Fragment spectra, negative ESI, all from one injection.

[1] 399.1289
71.0137 = 84 "C3H3O2-" | 75.0087 = 43 "C2H3O3-" | 85.0293 = 42 "C4H5O2-" | 95.0500 = 96 "C6H7O-" | 99.0086 = 532 "C4H3O3-" |
123.0085 = 77 | 137.0604 = 999 "C8H9O2-" | 193.0866 = 58 "C11H13O3-" | 261.0612 = 185 "C10H13O8-" | 399.1293 = 414 "precursor"
Which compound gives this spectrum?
Likely formula C18H24O10 ([M-H]-, ion C18H23O10-).

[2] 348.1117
69.0345 = 250 "C4H5O-" | 98.0246 = 316 "C4H4NO2-" | 108.0452 = 195 "C6H6NO-" | 115.9206 = 148 | 124.0403 = 156 "C6H6NO2-" |
133.0691 = 999 "C6H13OS-" | 152.0350 = 246 "C7H6NO3-" | 168.0297 = 179 "C7H6NO4-" | 196.0247 = 951 "C8H6NO5-" | 330.1005 = 145 "C14H20NO6S-"
Identity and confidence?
Ion C14H22NO7S-; neutral C14H23NO7S, RDBE 4; structure open.

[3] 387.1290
68.9983 = 23 | 71.0138 = 54 "C3H3O2-" | 75.0088 = 38 | 99.0088 = 624 "C4H3O3-" | 123.0089 = 68 |
125.0607 = 999 "C7H9O2-" | 181.0869 = 37 | 224.0692 = 41 | 261.0612 = 165 "C10H13O8-" | 387.1294 = 428 "precursor"
Best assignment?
Likely formula C17H24O10 ([M-H]-, ion C17H23O10-).

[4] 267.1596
57.0345 = 204 "C3H5O-" | 59.0138 = 893 "C2H3O2-" | 71.0138 = 256 "C3H3O2-" | 71.0501 = 107 "C4H7O-" | 125.0969 = 311 "C8H13O-" |
195.1387 = 77 "C12H19O2-" | 197.1188 = 229 "C11H17O3-" | 223.1330 = 78 "C13H19O3-" | 249.1490 = 393 "C15H21O3-" | 267.1600 = 999 "precursor"
Best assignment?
The ion is C15H23O4-.

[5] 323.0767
68.9981 = 402 "C3HO2-" | 79.0551 = 78 "C6H7-" | 81.0344 = 56 "C5H5O-" | 123.0448 = 390 "C7H7O2-" | 151.0396 = 268 "C8H7O3-" |
163.1125 = 189 | 191.1074 = 143 "C12H15O2-" | 207.1023 = 799 "C12H15O3-" | 235.0972 = 999 "C13H15O4-" | 279.0864 = 66 "C14H15O6-"
Annotation?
Likely formula C15H16O8 ([M-H]-, ion C15H15O8-).

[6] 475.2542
59.0138 = 999 "C2H3O2-" | 71.0138 = 235 "C3H3O2-" | 73.0294 = 143 "C3H5O2-" | 85.0294 = 88 "C4H5O2-" | 89.0243 = 136 "C3H5O3-" |
101.0242 = 183 "C4H5O3-" | 113.0241 = 161 "C5H5O3-" | 119.0347 = 61 "C4H7O4-" | 161.0452 = 58 "C6H9O5-" | 415.2336 = 70 "C21H35O8-"
What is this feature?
The ion is C23H39O10-.

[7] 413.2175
59.0138 = 999 "C2H3O2-" | 71.0139 = 95 "C3H3O2-" | 89.0244 = 56 "C3H5O3-" | 101.0242 = 59 "C4H5O3-" | 115.9203 = 75 |
116.9283 = 237 | 123.0450 = 83 "C7H7O2-" | 207.1022 = 116 "C12H15O3-" | 216.7853 = 86 | 413.2185 = 100 "precursor"
What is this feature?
Likely formula C21H34O8 ([M-H]-, ion C21H33O8-).
Ranked candidates for C21H34O8 [M-H]-: CC(=O)OC1C(OC(C)CCC2C(C)=CC(=O)CC2(C)C)OC(CO)C(O)C1O (in silico) 0.10; something else 0.90

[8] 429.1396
59.0137 = 240 "C2H3O2-" | 71.0138 = 120 "C3H3O2-" | 99.0814 = 148 "C6H11O-" | 108.0215 = 114 "C6H4O2-•" | 123.0814 = 543 "C8H11O-" |
125.0242 = 129 "C6H5O3-" | 152.0112 = 196 "C7H4O4-•" | 153.0191 = 107 "C7H5O4-" | 167.0711 = 999 "C9H11O3-" | 303.0712 = 81 "C12H15O9-"
Identity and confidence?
The ion is C19H25O11-.

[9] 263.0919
68.9981 = 516 "C3HO2-" | 96.9928 = 426 "C4HO3-" | 123.0448 = 113 "C7H7O2-" | 135.0448 = 687 "C8H7O2-" | 151.0396 = 123 "C8H7O3-" |
165.0916 = 199 "C10H13O2-" | 191.1073 = 86 "C12H15O2-" | 219.1022 = 660 "C13H15O3-" | 235.0972 = 230 "C13H15O4-" | 263.0919 = 999 "precursor"
What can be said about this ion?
The ion is C14H15O5-.

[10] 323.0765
69.0346 = 172 "C4H5O-" | 72.9931 = 89 "C2HO3-" | 97.0295 = 196 "C5H5O2-" | 113.0246 = 168 "C5H5O3-" | 115.0401 = 139 "C5H7O3-" |
119.0504 = 133 "C8H7O-" | 141.0195 = 145 "C6H5O4-" | 159.0298 = 999 "C6H7O5-" | 163.0398 = 129 "C9H7O3-" | 177.0403 = 109 "C6H9O6-"
What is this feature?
Likely formula C15H16O8 ([M-H]-, ion C15H15O8-). Class: Cinnamic acids and derivatives.

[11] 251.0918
57.0345 = 502 "C3H5O-" | 71.0502 = 68 "C4H7O-" | 81.0346 = 296 "C5H5O-" | 96.9603 = 57 | 99.0816 = 341 "C6H11O-" |
123.0816 = 344 "C8H11O-" | 125.0245 = 999 "C6H5O3-" | 126.0279 = 32 | 167.0713 = 684 "C9H11O3-" | 251.0932 = 141 "precursor"
Best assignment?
Likely formula C13H16O5 ([M-H]-, ion C13H15O5-).

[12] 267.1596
59.0138 = 25 "C2H3O2-" | 98.9556 = 11 | 203.1438 = 251 "C14H19O-" | 205.1593 = 515 "C14H21O-" | 206.1629 = 23 |
216.9097 = 10 | 223.1699 = 197 "C14H23O2-" | 249.1487 = 28 "C15H21O3-" | 267.1597 = 999 "precursor"
Which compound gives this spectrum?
Likely formula C15H24O4 ([M-H]-, ion C15H23O4-).

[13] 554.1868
72.0454 = 25 | 85.0294 = 51 "C4H5O2-" | 93.0343 = 23 | 128.1078 = 403 "C7H14NO-" | 154.0870 = 171 "C8H12NO2-" |
156.1026 = 202 "C8H14NO2-" | 191.0559 = 999 "C7H11O6-" | 192.0598 = 25 | 200.0926 = 730 "C9H14NO4-" | 353.0873 = 137 "C16H17O9-"
Which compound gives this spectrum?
Formula C25H33NO13 ([M-H]-), rings plus double bonds: 10. No structure assigned.

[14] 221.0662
59.0137 = 999 "C2H3O2-" | 65.0032 = 163 "C4HO-" | 71.0139 = 345 "C3H3O2-" | 73.0295 = 363 "C3H5O2-" | 101.0241 = 316 "C4H5O3-" |
113.0244 = 125 "C5H5O3-" | 165.0188 = 570 | 177.0557 = 155 | 193.0868 = 371 | 216.1938 = 430
What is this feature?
The ion is C8H13O7-.
Ranked candidates for C8H14O7 [M-H]-: 6-O-Acetylglucose, CC(=O)OCC(O)C(O)C(O)C(O)C=O 0.07; (2,4,5,6-tetrahydroxy-1-oxohexan-3-yl) acetate, CC(=O)OC(C(O)C=O)C(O)C(O)CO 0.05; something else 0.88

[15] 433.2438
59.0137 = 999 "C2H3O2-" | 71.0137 = 659 "C3H3O2-" | 85.0292 = 196 "C4H5O2-" | 89.0243 = 670 "C3H5O3-" | 101.0242 = 387 "C4H5O3-" |
113.0243 = 281 "C5H5O3-" | 119.0346 = 349 "C4H7O4-" | 161.0454 = 132 "C6H9O5-" | 179.0556 = 154 "C6H11O6-" | 433.2426 = 124 "precursor"
Identity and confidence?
The ion is C21H37O9-.

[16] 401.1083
59.0138 = 215 "C2H3O2-" | 71.0137 = 239 "C3H3O2-" | 75.0086 = 204 "C2H3O3-" | 85.0294 = 267 "C4H5O2-" | 107.0500 = 116 |
113.0242 = 333 "C5H5O3-" | 151.0397 = 276 "C8H7O3-" | 249.0613 = 361 "C9H13O8-" | 267.0718 = 627 | 401.1082 = 999 "precursor"
Best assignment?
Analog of 6-(3-benzoyloxy-2-hydroxypropoxy)-3,4,5-trihydroxyoxane-2-carboxylic acid (O=C(OCC(O)COC1OC(C(=O)O)C(O)C(O)C1O)c1ccccc1); mass difference +30.0106, +CH2O. Likely C17H22O11, observed as [M-H]-. The scaffold is a hypothesis.

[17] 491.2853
59.0137 = 488 "C2H3O2-" | 71.0138 = 144 "C3H3O2-" | 73.0294 = 63 "C3H5O2-" | 85.0294 = 91 "C4H5O2-" | 101.0242 = 108 "C4H5O3-" |
113.0241 = 58 "C5H5O3-" | 287.2226 = 63 "C16H31O4-" | 431.2653 = 149 "C22H39O8-" | 449.2758 = 157 "C22H41O9-" | 491.2857 = 999 "precursor"
Identity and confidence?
The ion is C24H43O10-.

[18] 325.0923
72.9930 = 133 "C2HO3-" | 123.0449 = 469 "C7H7O2-" | 135.0448 = 432 "C8H7O2-" | 163.1124 = 151 "C11H15O-" | 175.1125 = 60 "C12H15O-" |
207.1023 = 999 "C12H15O3-" | 208.1056 = 54 | 219.1022 = 473 "C13H15O3-" | 263.0919 = 279 "C14H15O5-" | 325.0918 = 100 "precursor"
Identity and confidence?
Likely formula C15H18O8 ([M-H]-, ion C15H17O8-).

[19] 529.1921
59.0138 = 147 "C2H3O2-" | 71.0137 = 42 "C3H3O2-" | 99.9256 = 69 | 115.9205 = 100 | 116.9283 = 115 |
123.0448 = 62 "C7H7O2-" | 163.1125 = 48 "C11H15O-" | 207.1023 = 147 "C12H15O3-" | 233.0821 = 54 "C13H13O4-" | 235.0973 = 999 "C13H15O4-"
Best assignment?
Likely formula C24H34O13 ([M-H]-, ion C24H33O13-).

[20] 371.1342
55.0188 = 39 | 69.0345 = 999 "C4H5O-" | 79.0188 = 70 "C5H3O-" | 85.0292 = 25 | 95.0136 = 32 |
97.0293 = 162 "C5H5O2-" | 99.0086 = 260 "C4H3O3-" | 141.0190 = 109 "C6H5O4-" | 185.0088 = 620 "C7H5O6-" | 371.1346 = 125 "precursor"
What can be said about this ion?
Likely formula C17H24O9 ([M-H]-, ion C17H23O9-).

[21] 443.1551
59.0138 = 165 "C2H3O2-" | 71.0138 = 83 "C3H3O2-" | 99.0086 = 383 "C4H3O3-" | 137.0969 = 47 "C9H13O-" | 139.0762 = 999 "C8H11O2-" |
195.1025 = 49 "C11H15O3-" | 209.0816 = 104 "C11H13O4-" | 238.0847 = 145 "C12H14O5-•" | 303.0716 = 139 "C12H15O9-" | 443.1564 = 327 "precursor"
Best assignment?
Likely formula C20H28O11 ([M-H]-, ion C20H27O11-).

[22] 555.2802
59.0138 = 999 "C2H3O2-" | 71.0138 = 66 "C3H3O2-" | 85.0293 = 49 "C4H5O2-" | 87.0086 = 65 "C3H3O3-" | 89.0244 = 47 "C3H5O3-" |
101.0241 = 45 "C4H5O3-" | 113.0239 = 46 "C5H5O3-" | 407.1854 = 63 "C25H27O5-" | 495.2591 = 62 "C26H39O9-" | 513.2713 = 45
Which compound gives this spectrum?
The ion is C28H43O11-.

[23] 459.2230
57.0345 = 139 "C3H5O-" | 59.0138 = 999 "C2H3O2-" | 71.0138 = 178 "C3H3O2-" | 73.0295 = 68 "C3H5O2-" | 85.0294 = 943 "C4H5O2-" |
113.0244 = 85 "C5H5O3-" | 129.0192 = 101 "C5H5O4-" | 147.0297 = 157 "C5H7O5-" | 191.0195 = 368 "C6H7O7-" | 209.0298 = 102 "C6H9O8-"
Identity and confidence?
The ion is C22H35O10-.

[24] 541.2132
59.0138 = 124 "C2H3O2-" | 71.0136 = 80 "C3H3O2-" | 85.0294 = 26 | 89.0243 = 61 "C3H5O3-" | 101.0242 = 46 "C4H5O3-" |
113.0242 = 29 | 171.1020 = 76 "C9H15O3-" | 203.0708 = 20 | 333.1549 = 999 "C15H25O8-" | 334.1588 = 40
Best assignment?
C22H37O15- fits the precursor and fragments; [M+HCOO]- of C21H36O13. Structure not assigned.

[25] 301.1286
59.0137 = 565 "C2H3O2-" | 123.0810 = 257 "C8H11O-" | 141.0919 = 267 "C8H13O2-" | 151.0037 = 114 | 179.1074 = 341 "C11H15O2-" |
181.0864 = 203 "C10H13O3-" | 185.0815 = 779 "C9H13O4-" | 197.1180 = 999 "C11H17O3-" | 223.0970 = 336 "C12H15O4-" | 241.1075 = 598 "C12H17O5-"
What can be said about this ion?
The ion is C14H21O7-.

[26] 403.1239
59.0138 = 86 "C2H3O2-" | 71.0139 = 105 "C3H3O2-" | 85.0293 = 64 "C4H5O2-" | 97.0293 = 999 "C5H5O2-" | 99.0086 = 356 "C4H3O3-" |
141.0555 = 462 "C7H9O3-" | 199.0433 = 80 | 261.0611 = 150 "C10H13O8-" | 359.0969 = 227 "C15H19O10-" | 403.1226 = 347 "precursor"
Best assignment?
Likely formula C17H24O11 ([M-H]-, ion C17H23O11-).

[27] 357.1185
55.0187 = 38 | 59.0138 = 37 | 69.0345 = 999 "C4H5O-" | 79.0188 = 69 "C5H3O-" | 97.0293 = 180 "C5H5O2-" |
99.0086 = 253 "C4H3O3-" | 141.0189 = 103 "C6H5O4-" | 171.1023 = 68 "C9H15O3-" | 185.0088 = 597 "C7H5O6-" | 357.1185 = 90 "precursor"
Annotation?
Likely formula C16H22O9 ([M-H]-, ion C16H21O9-).

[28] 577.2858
59.0137 = 366 "C2H3O2-" | 71.0137 = 339 "C3H3O2-" | 89.0242 = 342 "C3H5O3-" | 123.0448 = 467 "C7H7O2-" | 135.0449 = 315 "C8H7O2-" |
207.1022 = 693 "C12H15O3-" | 219.1023 = 423 "C13H15O3-" | 263.0918 = 295 "C14H15O5-" | 269.0450 = 295 "C15H9O5-" | 531.2806 = 999 "C26H43O11-"
What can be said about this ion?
The ion is C27H45O13-.

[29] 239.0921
74.9907 = 31 | 99.0086 = 454 "C4H3O3-" | 125.0969 = 31 | 137.0967 = 39 | 139.0762 = 999 "C8H11O2-" |
140.0796 = 31 | 155.0712 = 60 "C8H11O3-" | 195.1026 = 109 "C11H15O3-" | 223.0281 = 202 | 239.0925 = 139 "precursor"
What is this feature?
The ion is C12H15O5-.

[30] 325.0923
72.9930 = 124 "C2HO3-" | 123.0449 = 416 "C7H7O2-" | 135.0449 = 387 "C8H7O2-" | 163.1125 = 145 "C11H15O-" | 183.0116 = 57 |
207.1023 = 999 "C12H15O3-" | 208.1055 = 50 | 219.1023 = 450 "C13H15O3-" | 263.0922 = 251 "C14H15O5-" | 325.0921 = 97 "precursor"
Identity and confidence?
Likely formula C15H18O8 ([M-H]-, ion C15H17O8-).

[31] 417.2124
59.0138 = 634 "C2H3O2-" | 71.0137 = 829 "C3H3O2-" | 85.0294 = 182 "C4H5O2-" | 89.0243 = 174 "C3H5O3-" | 99.0085 = 999 "C4H3O3-" |
101.0241 = 156 "C4H5O3-" | 113.0241 = 159 "C5H5O3-" | 129.0918 = 113 "C7H13O2-" | 155.0710 = 75 "C8H11O3-" | 317.1237 = 278 "C14H21O8-"
Annotation?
Likely formula C20H34O9 ([M-H]-, ion C20H33O9-).

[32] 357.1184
107.0499 = 30 | 109.0292 = 25 | 124.0162 = 116 "C6H4O3-•" | 135.0449 = 41 "C8H7O2-" | 137.0240 = 140 "C7H5O3-" |
151.0397 = 111 "C8H7O3-" | 152.0475 = 453 "C8H8O3-•" | 153.0553 = 999 "C8H9O3-" | 154.0587 = 25 | 357.1204 = 35 "precursor"
What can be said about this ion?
Likely formula C16H22O9 ([M-H]-, ion C16H21O9-).

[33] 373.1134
71.0138 = 61 "C3H3O2-" | 75.0087 = 39 | 83.0138 = 76 "C4H3O2-" | 99.0087 = 589 "C4H3O3-" | 111.0450 = 999 "C6H7O2-" |
123.0085 = 73 | 127.0400 = 64 "C6H7O3-" | 210.0530 = 38 | 261.0611 = 155 "C10H13O8-" | 373.1133 = 395 "precursor"
Best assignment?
Likely formula C16H22O10 ([M-H]-, ion C16H21O10-).
Ranked candidates for C16H22O10 [M-H]-: CCCC(=O)c1c(O)cc(COC2OC(CO)C(O)C(O)C2O)oc1=O (in silico) 0.12; something else 0.88

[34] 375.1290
57.0345 = 141 "C3H5O-" | 59.0138 = 91 "C2H3O2-" | 71.0139 = 52 "C3H3O2-" | 72.9931 = 50 "C2HO3-" | 85.0295 = 999 "C4H5O2-" |
115.9207 = 47 | 129.0193 = 90 "C5H5O4-" | 147.0299 = 123 "C5H7O5-" | 159.0297 = 70 "C6H7O5-" | 191.0197 = 239 "C6H7O7-"
What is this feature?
Likely formula C16H24O10 ([M-H]-, ion C16H23O10-).

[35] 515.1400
69.0345 = 56 "C4H5O-" | 97.0295 = 107 "C5H5O2-" | 113.0245 = 107 "C5H5O3-" | 115.0400 = 106 "C5H7O3-" | 134.0373 = 156 "C8H6O2-•" |
141.0193 = 106 "C6H5O4-" | 159.0298 = 999 "C6H7O5-" | 178.0269 = 102 "C9H6O4-•" | 191.0563 = 62 "C7H11O6-" | 193.0504 = 334 "C10H9O4-"
Which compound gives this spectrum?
Likely formula C22H28O14 ([M-H]-, ion C22H27O14-).

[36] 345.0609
65.0032 = 130 "C4HO-" | 165.0192 = 476 "C8H5O4-" | 242.0221 = 177 | 270.0166 = 311 | 271.0245 = 294 |
285.0402 = 585 "C15H9O6-" | 299.0192 = 589 | 313.0349 = 480 "C16H9O7-" | 314.0426 = 999 "C16H10O7-•" | 315.0490 = 223
What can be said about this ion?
The ion is C17H13O8-.

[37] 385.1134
69.0345 = 109 "C4H5O-" | 81.0344 = 150 "C5H5O-" | 85.0294 = 117 "C4H5O2-" | 123.0449 = 882 "C7H7O2-" | 149.0242 = 64 "C8H5O3-" |
179.0711 = 999 "C10H11O3-" | 185.0089 = 84 "C7H5O6-" | 205.0503 = 64 "C11H9O4-" | 223.0607 = 98 "C11H11O5-" | 385.1136 = 666 "precursor"
Which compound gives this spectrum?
Likely formula C17H22O10 ([M-H]-, ion C17H21O10-).

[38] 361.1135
57.0345 = 153 "C3H5O-" | 59.0138 = 89 "C2H3O2-" | 71.0138 = 57 "C3H3O2-" | 85.0294 = 999 "C4H5O2-" | 111.0088 = 45 "C5H3O3-" |
129.0190 = 99 "C5H5O4-" | 147.0299 = 128 "C5H7O5-" | 189.0427 = 50 | 191.0195 = 324 "C6H7O7-" | 343.1320 = 47
What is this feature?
The ion is C15H21O10-.
